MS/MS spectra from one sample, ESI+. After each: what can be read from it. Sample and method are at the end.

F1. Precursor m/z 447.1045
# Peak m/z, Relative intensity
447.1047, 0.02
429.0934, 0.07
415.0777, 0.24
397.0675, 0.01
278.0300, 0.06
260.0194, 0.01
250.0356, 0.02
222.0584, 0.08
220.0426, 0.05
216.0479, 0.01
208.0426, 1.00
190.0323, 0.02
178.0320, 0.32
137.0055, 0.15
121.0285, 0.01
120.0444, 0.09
Ion C21H23N2O5S2+, likely [M+H]+ of C21H22N2O5S2; structure open. (p = 0.99). Elutes at 5.0 min.

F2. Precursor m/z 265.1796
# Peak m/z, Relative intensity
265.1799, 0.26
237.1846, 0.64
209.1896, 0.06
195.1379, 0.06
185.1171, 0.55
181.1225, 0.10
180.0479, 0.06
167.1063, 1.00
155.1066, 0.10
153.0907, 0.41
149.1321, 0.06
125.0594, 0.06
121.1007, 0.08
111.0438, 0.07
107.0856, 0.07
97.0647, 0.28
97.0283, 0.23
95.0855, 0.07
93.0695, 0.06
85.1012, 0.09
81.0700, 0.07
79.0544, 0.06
The ion is C16H25O3+. (p = 0.97). Elutes at 5.0 min.

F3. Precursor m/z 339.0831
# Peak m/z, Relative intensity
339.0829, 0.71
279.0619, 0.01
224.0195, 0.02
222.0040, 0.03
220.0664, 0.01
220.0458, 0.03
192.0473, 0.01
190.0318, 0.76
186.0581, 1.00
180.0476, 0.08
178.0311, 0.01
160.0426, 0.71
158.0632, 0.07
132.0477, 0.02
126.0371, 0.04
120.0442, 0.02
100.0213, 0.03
[M+H]+ of C15H18N2O3S2. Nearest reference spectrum Pyochelin Methyl Ester, COC(=O)C1CSC(C2CSC(c3ccccc3O)=N2)N1C; the fit is partial, so an isomer is as likely. Elutes at 5.0 min.

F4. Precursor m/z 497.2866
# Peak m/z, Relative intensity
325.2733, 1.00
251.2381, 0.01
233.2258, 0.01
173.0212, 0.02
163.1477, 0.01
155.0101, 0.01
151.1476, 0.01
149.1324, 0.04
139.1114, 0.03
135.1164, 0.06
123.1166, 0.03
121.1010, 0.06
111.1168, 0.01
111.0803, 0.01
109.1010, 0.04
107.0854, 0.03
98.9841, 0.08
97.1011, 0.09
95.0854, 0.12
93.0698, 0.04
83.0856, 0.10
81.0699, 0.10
Ion C23H46O9P+, likely [M+H]+ of C23H45O9P; structure open. (p = 0.96). Elutes at 5.0 min.

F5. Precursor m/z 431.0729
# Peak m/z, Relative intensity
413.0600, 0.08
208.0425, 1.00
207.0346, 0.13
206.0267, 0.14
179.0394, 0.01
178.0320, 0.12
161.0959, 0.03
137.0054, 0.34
Ion C20H19N2O5S2+, likely [M+H]+ of C20H18N2O5S2; structure open. (p = 0.90). Elutes at 5.1 min.

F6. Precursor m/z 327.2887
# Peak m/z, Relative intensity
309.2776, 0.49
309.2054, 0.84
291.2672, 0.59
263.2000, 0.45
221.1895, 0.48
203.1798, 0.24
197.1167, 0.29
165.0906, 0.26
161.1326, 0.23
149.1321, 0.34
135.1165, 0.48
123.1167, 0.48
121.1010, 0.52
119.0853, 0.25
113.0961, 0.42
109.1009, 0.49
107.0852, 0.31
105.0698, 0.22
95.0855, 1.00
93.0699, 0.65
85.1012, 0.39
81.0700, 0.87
The ion is C20H39O3+. (p = 0.99). Elutes at 5.1 min.

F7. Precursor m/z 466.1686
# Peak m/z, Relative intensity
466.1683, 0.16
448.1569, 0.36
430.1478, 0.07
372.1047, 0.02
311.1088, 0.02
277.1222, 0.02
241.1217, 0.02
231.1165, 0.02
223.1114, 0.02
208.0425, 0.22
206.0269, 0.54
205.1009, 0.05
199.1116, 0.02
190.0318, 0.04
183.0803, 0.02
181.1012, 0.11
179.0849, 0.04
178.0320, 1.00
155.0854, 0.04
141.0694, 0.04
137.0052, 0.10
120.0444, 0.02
The ion is C26H28NO5S+. (p = 0.93). Elutes at 5.1 min.

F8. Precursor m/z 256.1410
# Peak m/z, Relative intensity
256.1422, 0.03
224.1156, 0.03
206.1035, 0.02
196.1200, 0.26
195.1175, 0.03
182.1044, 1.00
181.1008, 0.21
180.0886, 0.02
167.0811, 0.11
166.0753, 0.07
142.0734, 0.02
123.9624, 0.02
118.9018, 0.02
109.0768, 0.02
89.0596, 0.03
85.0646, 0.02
No annotation. Elutes at 5.1 min.

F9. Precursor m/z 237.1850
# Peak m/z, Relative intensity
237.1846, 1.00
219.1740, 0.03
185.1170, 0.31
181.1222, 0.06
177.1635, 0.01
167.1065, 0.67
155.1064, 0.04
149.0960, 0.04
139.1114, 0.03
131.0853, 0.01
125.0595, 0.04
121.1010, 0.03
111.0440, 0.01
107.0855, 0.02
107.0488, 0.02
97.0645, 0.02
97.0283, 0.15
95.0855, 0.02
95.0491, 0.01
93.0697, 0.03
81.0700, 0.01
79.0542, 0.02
The ion is C15H25O2+. (p = 1.00). Elutes at 5.2 min.

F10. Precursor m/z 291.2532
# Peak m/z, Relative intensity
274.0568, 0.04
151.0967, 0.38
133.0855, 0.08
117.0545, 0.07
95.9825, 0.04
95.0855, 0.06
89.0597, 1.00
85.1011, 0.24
Ion C16H35O4+, likely [M+H]+ of C16H34O4; structure open. (p = 0.98). Elutes at 5.2 min.
Candidates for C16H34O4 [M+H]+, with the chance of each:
- 2-[2-(2-decoxyethoxy)ethoxy]ethanol, CCCCCCCCCCOCCOCCOCCO: 0.30
- 2-[2-[2-(8-methylnonoxy)ethoxy]ethoxy]ethanol, CC(C)CCCCCCCOCCOCCOCCO: 0.16
- 2-[2-[2-(7-methylnonoxy)ethoxy]ethoxy]ethanol, CCC(C)CCCCCCOCCOCCOCCO: 0.06
- 2-[2-[2-(3-methylnonoxy)ethoxy]ethoxy]ethanol, CCCCCCC(C)CCOCCOCCOCCO: 0.06
- none of these: 0.42

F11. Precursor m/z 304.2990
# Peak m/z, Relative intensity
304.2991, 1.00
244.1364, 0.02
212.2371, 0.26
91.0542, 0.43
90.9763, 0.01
[M]+ of C21H38N: Benzododecinium, CCCCCCCCCCCC[N+](C)(C)Cc1ccccc1, or an isomer much like it. Likely class: Benzene and substituted derivatives. (p = 0.97). Elutes at 5.2 min.
Candidates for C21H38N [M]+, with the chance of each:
- Benzododecinium, CCCCCCCCCCCC[N+](C)(C)Cc1ccccc1: 0.97
- none of these: 0.03

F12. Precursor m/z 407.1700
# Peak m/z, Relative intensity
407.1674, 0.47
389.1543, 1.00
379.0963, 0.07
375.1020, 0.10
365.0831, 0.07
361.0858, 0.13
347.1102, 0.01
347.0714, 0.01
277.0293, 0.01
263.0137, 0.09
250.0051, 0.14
Unassigned. Elutes at 5.2 min.

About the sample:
Organism: Pseudomonas
Mass spectrometer: Q Exactive
Preparation in this study: Crude Pseudomonas extract fractionated by SPE (20-100%) and numbered chromatographic fractions; LC-MS/MS on a Q Exactive.
Fraction: 9
Study: Fractions Pseudomonas
Keywords: Bioactivity guided fractionation
